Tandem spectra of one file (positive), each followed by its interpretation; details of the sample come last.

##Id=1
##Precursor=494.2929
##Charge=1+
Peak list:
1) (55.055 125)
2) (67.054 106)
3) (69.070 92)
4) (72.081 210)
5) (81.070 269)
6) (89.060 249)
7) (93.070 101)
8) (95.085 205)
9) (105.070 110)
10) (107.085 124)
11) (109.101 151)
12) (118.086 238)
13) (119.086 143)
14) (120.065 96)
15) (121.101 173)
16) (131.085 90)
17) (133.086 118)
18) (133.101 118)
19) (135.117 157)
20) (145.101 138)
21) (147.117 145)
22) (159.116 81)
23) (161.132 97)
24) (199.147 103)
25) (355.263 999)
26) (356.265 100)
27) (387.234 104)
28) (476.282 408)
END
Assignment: Ion formula C27H44NO5S+; adduct and structure open. (p = 0.96). tR 5.0 min.
Fragment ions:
- 55.055 C4H7+
- 67.054 C5H7+
- 69.070 C5H9+
- 72.081 C4H10N+
- 81.070 C6H9+
- 93.070 C7H9+
- 95.085 C7H11+
- 105.070 C8H9+
- 107.085 C8H11+
- 109.101 C8H13+
- 118.086 C5H12NO2+
- 119.086 C9H11+
- 120.065 C4H10NO3+
- 121.101 C9H13+
- 131.085 C10H11+
- 135.117 C10H15+
- 145.101 C11H13+
- 147.117 C11H15+
- 159.116 C12H15+
- 161.132 C12H17+
- 199.147 C15H19+
- 355.263 C24H35O2+
- 387.234 C24H35O2S+
- 476.282 C27H42NO4S+ loss of H2O

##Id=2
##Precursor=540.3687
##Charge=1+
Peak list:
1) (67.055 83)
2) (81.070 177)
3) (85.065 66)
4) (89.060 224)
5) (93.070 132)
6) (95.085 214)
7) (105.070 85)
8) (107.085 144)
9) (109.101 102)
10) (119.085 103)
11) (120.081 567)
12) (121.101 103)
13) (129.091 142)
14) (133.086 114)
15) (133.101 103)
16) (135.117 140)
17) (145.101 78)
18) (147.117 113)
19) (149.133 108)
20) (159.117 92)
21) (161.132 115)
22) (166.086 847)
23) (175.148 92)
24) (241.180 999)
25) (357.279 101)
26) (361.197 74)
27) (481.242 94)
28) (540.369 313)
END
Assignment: Level 4: C33H49NO5 | [M+H]+. tR 5.1 min.
Fragment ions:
- 67.055 C5H7+
- 81.070 C6H9+
- 85.065 C5H9O+
- 93.070 C7H9+
- 95.085 C7H11+
- 105.070 C8H9+
- 107.085 C8H11+
- 109.101 C8H13+
- 119.085 C9H11+
- 120.081 C8H10N+
- 121.101 C9H13+
- 129.091 C7H13O2+
- 135.117 C10H15+
- 145.101 C11H13+
- 147.117 C11H15+
- 149.133 C11H17+
- 159.117 C12H15+
- 161.132 C12H17+
- 166.086 C9H12NO2+
- 175.148 C13H19+
- 241.180 C14H25O3+
- 357.279 C24H37O2+
- 540.369 C33H50NO5+ precursor

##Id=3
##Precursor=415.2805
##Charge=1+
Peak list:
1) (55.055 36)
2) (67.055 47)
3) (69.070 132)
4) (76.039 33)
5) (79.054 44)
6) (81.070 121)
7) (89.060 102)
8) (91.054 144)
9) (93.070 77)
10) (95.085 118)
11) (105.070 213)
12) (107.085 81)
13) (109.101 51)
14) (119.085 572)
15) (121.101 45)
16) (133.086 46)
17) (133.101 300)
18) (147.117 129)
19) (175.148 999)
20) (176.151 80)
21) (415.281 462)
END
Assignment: Likely formula C24H40O4 ([M+Na]+, ion C24H40NaO4+). (p = 0.97). tR 5.7 min.
Fragment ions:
- 67.055 C5H7+
- 69.070 C5H9+
- 79.054 C6H7+
- 81.070 C6H9+
- 91.054 C7H7+
- 93.070 C7H9+
- 95.085 C7H11+
- 105.070 C8H9+
- 107.085 C8H11+
- 109.101 C8H13+
- 119.085 C9H11+
- 121.101 C9H13+
- 147.117 C11H15+
- 175.148 C13H19+
- 415.281 C24H40NaO4+ precursor

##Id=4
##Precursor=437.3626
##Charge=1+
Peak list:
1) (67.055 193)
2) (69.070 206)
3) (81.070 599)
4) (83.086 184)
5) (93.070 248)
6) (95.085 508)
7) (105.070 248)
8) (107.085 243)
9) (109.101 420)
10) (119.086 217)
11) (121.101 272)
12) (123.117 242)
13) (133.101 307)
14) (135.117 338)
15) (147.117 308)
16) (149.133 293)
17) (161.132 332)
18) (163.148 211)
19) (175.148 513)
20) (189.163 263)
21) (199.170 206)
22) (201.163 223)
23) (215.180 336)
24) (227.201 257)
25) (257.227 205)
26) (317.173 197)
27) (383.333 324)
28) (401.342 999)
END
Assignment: Likely formula C27H48O4 ([M+H]+, ion C27H49O4+). Likely class: Steroids and steroid derivatives. (p = 0.97). tR 5.7 min.
Fragment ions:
- 67.055 C5H7+
- 69.070 C5H9+
- 81.070 C6H9+
- 83.086 C6H11+
- 93.070 C7H9+
- 95.085 C7H11+
- 105.070 C8H9+
- 107.085 C8H11+
- 109.101 C8H13+
- 119.086 C9H11+
- 121.101 C9H13+
- 123.117 C9H15+
- 135.117 C10H15+
- 147.117 C11H15+
- 149.133 C11H17+
- 161.132 C12H17+
- 163.148 C12H19+
- 175.148 C13H19+
- 189.163 C14H21+
- 199.170 C12H23O2+
- 201.163 C15H21+
- 215.180 C16H23+
- 227.201 C14H27O2+
- 401.342 C27H45O2+ loss of 2 H2O

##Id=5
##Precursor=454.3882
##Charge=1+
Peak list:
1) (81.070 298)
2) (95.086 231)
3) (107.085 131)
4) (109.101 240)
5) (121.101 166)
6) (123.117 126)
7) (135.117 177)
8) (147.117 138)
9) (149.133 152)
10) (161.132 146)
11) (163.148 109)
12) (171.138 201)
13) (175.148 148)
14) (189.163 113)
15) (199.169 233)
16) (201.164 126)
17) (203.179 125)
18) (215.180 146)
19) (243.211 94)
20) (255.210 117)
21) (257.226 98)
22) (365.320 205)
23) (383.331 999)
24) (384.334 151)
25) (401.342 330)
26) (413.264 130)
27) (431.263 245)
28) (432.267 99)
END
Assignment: Likely formula C27H48O4 ([M+NH4]+, ion C27H52NO4+). Likely class: Steroids and steroid derivatives. (p = 0.96). tR 5.7 min.
Fragment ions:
- 81.070 C6H9+
- 95.086 C7H11+
- 107.085 C8H11+
- 109.101 C8H13+
- 121.101 C9H13+
- 123.117 C9H15+
- 135.117 C10H15+
- 147.117 C11H15+
- 149.133 C11H17+
- 161.132 C12H17+
- 163.148 C12H19+
- 171.138 C10H19O2+
- 175.148 C13H19+
- 189.163 C14H21+
- 199.169 C12H23O2+
- 201.164 C15H21+
- 203.179 C15H23+
- 215.180 C16H23+
- 243.211 C18H27+
- 365.320 C27H41+ loss of H11NO4
- 383.331 C27H43O+ loss of H9NO3
- 401.342 C27H45O2+ loss of 2 H2O + NH3

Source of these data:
Sample origin: Homo sapiens
MS platform: Q Exactive
Study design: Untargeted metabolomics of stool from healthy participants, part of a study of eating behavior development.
Method: C18 RP-UHPLC, Q Exactive, positive mode
Material: stool
Clinical group: healthy
Extract: ethanol-water (9:1)
Study: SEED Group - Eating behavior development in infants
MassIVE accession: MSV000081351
